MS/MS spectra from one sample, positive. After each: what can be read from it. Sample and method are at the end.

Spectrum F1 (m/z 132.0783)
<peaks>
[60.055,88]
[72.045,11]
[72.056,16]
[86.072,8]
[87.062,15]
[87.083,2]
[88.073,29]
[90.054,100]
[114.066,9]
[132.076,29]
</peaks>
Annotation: C4H10N3O2+; most likely C4H9N3O2 as [M+H]+. No structure assigned. RT 1.4 min.
Structure candidates for C4H9N3O2 [M+H]+, most likely first: 3-Guanidinopropionic acid, NC(N)=NCCC(=O)O: 0.17; 3-(hydrazinylmethylideneamino)propanoic acid, NN=CNCCC(=O)O: 0.07; other: 0.76

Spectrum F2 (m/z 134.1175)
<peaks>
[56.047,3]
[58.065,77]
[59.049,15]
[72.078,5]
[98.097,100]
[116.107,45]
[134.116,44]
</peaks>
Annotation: Assigned ions: 116.107 C6H14NO+, 98.097 C6H12N+, 59.049 C3H7O+, 58.065 C3H8N+. C6H16NO2+; most likely C6H15NO2 as [M+H]+. No structure assigned. Class: Organooxygen compounds. RT 1.4 min.
Structure candidates for C6H15NO2 [M+H]+, most likely first: 1-(1-hydroxypropan-2-ylamino)propan-2-ol, CC(O)CNC(C)CO: 0.07; 2-(3-hydroxypropylamino)propan-1-ol, CC(CO)NCCCO: 0.05; Diisopropanolamine, CC(O)CNCC(C)O: 0.05; other: 0.83

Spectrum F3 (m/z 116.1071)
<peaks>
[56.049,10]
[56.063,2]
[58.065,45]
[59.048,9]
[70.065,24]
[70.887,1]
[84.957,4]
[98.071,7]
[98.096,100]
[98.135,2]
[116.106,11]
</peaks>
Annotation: Peaks explained: 98.096 C6H12N+, 70.065 C4H8N+, 58.065 C3H8N+. The ion is C6H14NO+. Possibly an in-source product of F2. RT 1.5 min.

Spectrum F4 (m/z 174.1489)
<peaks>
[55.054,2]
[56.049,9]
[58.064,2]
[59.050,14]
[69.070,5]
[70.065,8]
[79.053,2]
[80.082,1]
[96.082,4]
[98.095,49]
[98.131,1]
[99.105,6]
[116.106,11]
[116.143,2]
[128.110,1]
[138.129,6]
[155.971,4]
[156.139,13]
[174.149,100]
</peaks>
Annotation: The ion is C9H20NO2+. RT 1.7 min.

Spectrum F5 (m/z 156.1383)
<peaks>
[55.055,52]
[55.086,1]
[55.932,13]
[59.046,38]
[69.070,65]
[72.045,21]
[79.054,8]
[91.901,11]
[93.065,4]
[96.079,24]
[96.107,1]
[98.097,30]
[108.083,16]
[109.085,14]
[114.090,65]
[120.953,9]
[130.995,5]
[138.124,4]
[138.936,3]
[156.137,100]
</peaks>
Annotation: The ion is C9H18NO+. Possibly formed in the source. RT 1.7 min.

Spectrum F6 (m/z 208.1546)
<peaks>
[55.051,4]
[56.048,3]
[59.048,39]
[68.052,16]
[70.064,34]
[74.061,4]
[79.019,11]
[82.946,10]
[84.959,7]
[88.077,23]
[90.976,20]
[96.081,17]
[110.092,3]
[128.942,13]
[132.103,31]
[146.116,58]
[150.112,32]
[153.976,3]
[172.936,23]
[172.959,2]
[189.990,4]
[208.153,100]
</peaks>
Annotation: Fragments: 150.112 C6H16NO3+, 146.116 C7H16NO2+, 132.103 C6H14NO2+, 88.077 C4H10NO+, 70.064 C4H8N+, 59.048 C3H7O+. The ion is C9H22NO4+. RT 2.5 min.
Structure candidates for C9H22NO4 [M]+, most likely first: tris(2-hydroxyethyl)-(2-hydroxypropyl)azanium, CC(O)C[N+](CCO)(CCO)CCO: 0.19; other: 0.81

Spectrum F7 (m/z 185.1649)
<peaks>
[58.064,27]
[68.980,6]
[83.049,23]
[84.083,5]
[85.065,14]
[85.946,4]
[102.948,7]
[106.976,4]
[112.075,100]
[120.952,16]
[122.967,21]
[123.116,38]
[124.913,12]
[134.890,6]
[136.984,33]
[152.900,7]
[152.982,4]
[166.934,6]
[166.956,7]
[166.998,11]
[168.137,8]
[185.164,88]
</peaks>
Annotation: Fragments: 123.116 C9H15+, 112.075 C6H10NO+. The ion is C10H21N2O+. RT 2.7 min.

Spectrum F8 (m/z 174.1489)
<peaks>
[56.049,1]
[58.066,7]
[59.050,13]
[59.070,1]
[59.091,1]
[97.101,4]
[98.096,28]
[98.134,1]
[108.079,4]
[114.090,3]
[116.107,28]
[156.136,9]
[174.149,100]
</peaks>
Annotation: The ion is C9H20NO2+. RT 2.8 min.

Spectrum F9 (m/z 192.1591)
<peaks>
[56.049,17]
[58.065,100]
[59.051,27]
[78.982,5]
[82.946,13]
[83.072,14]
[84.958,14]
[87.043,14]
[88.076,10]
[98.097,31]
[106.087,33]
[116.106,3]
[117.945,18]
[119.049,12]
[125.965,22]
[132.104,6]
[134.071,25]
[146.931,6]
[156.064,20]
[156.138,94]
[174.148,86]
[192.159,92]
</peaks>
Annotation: Main product ions: 174.148 C9H20NO2+, 156.138 C9H18NO+, 106.087 C4H12NO2+, 58.065 C3H8N+. C9H22NO3+; most likely C9H21NO3 as [M+H]+. No structure assigned. RT 3.2 min.
Structure candidates for C9H21NO3 [M+H]+, most likely first: Triisopropanolamine, CC(O)CN(CC(C)O)CC(C)O: 0.35; other: 0.65

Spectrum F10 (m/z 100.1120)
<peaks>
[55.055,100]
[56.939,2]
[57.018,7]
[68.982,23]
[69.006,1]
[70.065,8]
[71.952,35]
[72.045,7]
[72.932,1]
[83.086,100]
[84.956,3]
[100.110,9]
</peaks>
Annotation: Assigned ions: 83.086 C6H11+, 70.065 C4H8N+, 55.055 C4H7+. The ion is C6H14N+. RT 3.5 min.

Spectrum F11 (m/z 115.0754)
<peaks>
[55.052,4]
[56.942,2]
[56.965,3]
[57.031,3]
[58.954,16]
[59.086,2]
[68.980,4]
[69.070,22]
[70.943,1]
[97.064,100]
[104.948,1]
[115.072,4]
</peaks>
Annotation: C6H11O2+; most likely C6H10O2 as [M+H]+. No structure assigned. RT 4.7 min.
Structure candidates for C6H10O2 [M+H]+, most likely first: 2-Hexenoic acid, CCCC=CC(=O)O: 0.14; Gamma-Caprolactone, CCC1CCC(=O)O1: 0.09; 4-Methyl-2-pentenoic acid, CC(C)C=CC(=O)O: 0.07; Hexane-2,5-dione, CC(=O)CCC(C)=O: 0.07; 3-methyl-2Z-pentenoic acid, CCC(C)=CC(=O)O: 0.04; other: 0.59

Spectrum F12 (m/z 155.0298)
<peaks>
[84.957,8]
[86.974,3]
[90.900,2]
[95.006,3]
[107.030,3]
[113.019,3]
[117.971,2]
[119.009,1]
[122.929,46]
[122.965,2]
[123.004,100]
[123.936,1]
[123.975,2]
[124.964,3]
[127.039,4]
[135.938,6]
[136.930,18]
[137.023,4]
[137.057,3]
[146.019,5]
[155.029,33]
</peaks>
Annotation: Unknown. RT 5.7 min.

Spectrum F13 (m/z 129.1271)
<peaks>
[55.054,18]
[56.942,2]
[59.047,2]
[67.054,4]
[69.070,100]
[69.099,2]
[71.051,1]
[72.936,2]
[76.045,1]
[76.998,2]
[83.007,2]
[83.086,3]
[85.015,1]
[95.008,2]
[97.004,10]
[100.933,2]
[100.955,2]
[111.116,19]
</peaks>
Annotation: The ion is C8H17O+. RT 8.5 min.

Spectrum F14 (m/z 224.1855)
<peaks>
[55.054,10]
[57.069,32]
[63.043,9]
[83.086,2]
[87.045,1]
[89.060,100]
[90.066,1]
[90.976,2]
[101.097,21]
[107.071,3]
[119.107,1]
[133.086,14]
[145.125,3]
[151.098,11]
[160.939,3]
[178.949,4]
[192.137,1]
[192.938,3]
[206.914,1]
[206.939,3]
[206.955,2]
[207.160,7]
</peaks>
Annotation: Peaks explained: 151.098 C6H15O4+, 101.097 C6H13O+, 89.060 C4H9O2+, 57.069 C4H9+. [M+NH4]+ of C10H22O4: Triethylene glycol monobutyl ether, CCCCOCCOCCOCCO. RT 10.5 min.
Structure candidates for C10H22O4 [M+NH4]+, most likely first: Triethylene glycol monobutyl ether, CCCCOCCOCCOCCO: 0.96; other: 0.04

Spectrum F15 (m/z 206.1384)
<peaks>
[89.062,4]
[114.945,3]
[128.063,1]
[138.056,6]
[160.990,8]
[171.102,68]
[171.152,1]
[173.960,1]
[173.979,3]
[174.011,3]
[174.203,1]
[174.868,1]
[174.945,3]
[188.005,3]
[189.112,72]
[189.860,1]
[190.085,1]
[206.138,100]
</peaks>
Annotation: The ion is C9H20NO4+. RT 10.6 min.
Structure candidates for C9H16O4 [M+NH4]+, most likely first: Azelaic acid, O=C(O)CCCCCCCC(=O)O: 0.30; other: 0.70

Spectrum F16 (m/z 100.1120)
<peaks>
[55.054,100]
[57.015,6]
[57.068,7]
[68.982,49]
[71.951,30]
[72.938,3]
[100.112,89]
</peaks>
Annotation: Fragment formulas: 57.068 C4H9+, 55.054 C4H7+. The ion is C6H14N+. RT 11.1 min.

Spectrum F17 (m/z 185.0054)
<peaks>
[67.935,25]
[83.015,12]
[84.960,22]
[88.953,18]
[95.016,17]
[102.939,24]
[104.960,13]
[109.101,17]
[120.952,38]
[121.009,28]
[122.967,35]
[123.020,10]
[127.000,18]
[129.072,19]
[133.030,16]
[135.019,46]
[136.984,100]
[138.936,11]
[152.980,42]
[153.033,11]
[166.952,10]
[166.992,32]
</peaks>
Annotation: No confident match or formula. RT 11.7 min.

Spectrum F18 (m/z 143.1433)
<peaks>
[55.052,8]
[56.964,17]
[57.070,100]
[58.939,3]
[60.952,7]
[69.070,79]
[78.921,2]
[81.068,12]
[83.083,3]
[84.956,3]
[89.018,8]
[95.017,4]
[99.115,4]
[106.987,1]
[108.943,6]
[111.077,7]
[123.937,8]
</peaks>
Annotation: Fragment formulas: 69.070 C5H9+, 57.070 C4H9+. C9H19O+; most likely C9H18O as [M+H]+. No structure assigned. RT 11.7 min.
Structure candidates for C9H18O [M+H]+, most likely first: nonanal, CCCCCCCCC=O: 0.36; 3,5,5-Trimethylhexanal, CC(CC=O)CC(C)(C)C: 0.25; 6-methyloctanal, CCC(C)CCCCC=O: 0.07; 2-Methyloctanal, CCCCCCC(C)C=O: 0.04; other: 0.28

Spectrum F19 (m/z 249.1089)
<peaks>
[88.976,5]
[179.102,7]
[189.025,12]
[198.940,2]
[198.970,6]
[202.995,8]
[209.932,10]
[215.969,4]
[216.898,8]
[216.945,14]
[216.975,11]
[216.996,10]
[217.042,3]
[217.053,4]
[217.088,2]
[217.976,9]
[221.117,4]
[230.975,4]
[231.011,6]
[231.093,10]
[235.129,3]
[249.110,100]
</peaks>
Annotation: Not annotated. RT 11.8 min.

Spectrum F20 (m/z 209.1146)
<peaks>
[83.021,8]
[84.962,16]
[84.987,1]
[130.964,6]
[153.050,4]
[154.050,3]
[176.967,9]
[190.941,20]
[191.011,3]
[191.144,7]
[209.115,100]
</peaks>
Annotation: Unassigned. RT 12.2 min.

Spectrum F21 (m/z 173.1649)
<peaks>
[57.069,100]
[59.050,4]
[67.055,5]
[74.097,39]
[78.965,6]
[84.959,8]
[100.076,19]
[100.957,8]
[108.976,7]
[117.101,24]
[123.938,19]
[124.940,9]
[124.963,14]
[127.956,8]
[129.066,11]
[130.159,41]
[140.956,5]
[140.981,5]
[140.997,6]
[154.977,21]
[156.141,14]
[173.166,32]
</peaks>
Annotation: Assigned ions: 130.159 C8H20N+, 74.097 C4H12N+, 57.069 C4H9+. C9H21N2O+; most likely C9H20N2O as [M+H]+. No structure assigned. RT 12.7 min.
Structure candidates for C9H20N2O [M+H]+, most likely first: N,N'-Dibutylurea, CCCCNC(=O)NCCCC: 0.14; other: 0.86

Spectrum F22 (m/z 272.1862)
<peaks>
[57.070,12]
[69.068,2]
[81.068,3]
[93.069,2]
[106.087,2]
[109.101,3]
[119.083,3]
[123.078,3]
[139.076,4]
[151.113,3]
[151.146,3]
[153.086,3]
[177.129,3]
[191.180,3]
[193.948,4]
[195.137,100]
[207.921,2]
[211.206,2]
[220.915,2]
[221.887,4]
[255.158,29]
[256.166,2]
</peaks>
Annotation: Peaks explained: 255.158 C14H23O4+, 195.137 C12H19O2+, 139.076 C8H11O2+, 57.070 C4H9+. The ion is C14H26NO4+. RT 13.0 min.

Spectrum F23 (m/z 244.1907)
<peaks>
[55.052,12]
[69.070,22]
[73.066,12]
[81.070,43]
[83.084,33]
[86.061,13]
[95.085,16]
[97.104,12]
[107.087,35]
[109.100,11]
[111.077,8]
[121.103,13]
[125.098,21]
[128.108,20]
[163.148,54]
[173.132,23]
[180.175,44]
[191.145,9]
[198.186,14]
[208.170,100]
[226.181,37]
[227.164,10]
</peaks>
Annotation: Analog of Brassylic acid (O=C(O)CCCCCCCCCCCC(=O)O); mass difference -0.9840, +HN -O. Likely C13H25NO3, observed as [M+H]+. The link is tentative. RT 13.2 min.

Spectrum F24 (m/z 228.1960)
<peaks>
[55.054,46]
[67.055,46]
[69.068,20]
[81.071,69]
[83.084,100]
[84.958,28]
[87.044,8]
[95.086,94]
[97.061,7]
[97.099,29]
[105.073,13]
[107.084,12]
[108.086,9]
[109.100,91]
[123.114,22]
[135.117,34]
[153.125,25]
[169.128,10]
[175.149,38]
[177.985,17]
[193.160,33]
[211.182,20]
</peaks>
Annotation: The ion is C13H26NO2+. RT 13.2 min.

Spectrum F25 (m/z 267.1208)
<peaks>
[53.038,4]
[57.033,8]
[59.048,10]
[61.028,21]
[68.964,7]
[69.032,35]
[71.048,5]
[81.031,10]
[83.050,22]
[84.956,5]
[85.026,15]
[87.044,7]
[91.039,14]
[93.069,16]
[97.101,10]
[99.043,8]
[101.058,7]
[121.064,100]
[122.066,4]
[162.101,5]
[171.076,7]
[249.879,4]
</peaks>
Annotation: Assigned ions: 121.064 C8H9O+, 83.050 C5H7O+, 69.032 C4H5O+, 61.028 C2H5O2+. The ion is C14H19O5+. RT 13.3 min.
Structure candidates for C14H20O6 [M+H-H2O]+, most likely first: Cc1ccc(C2OC(CO)C(O)C(C(O)CO)O2)cc1: 0.06; Cc1ccc(C2OCC(O)C(C(O)C(O)CO)O2)cc1: 0.06; other: 0.88

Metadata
MS platform: 6545 Q-TOF LC/MS
Run type: blank
Dataset: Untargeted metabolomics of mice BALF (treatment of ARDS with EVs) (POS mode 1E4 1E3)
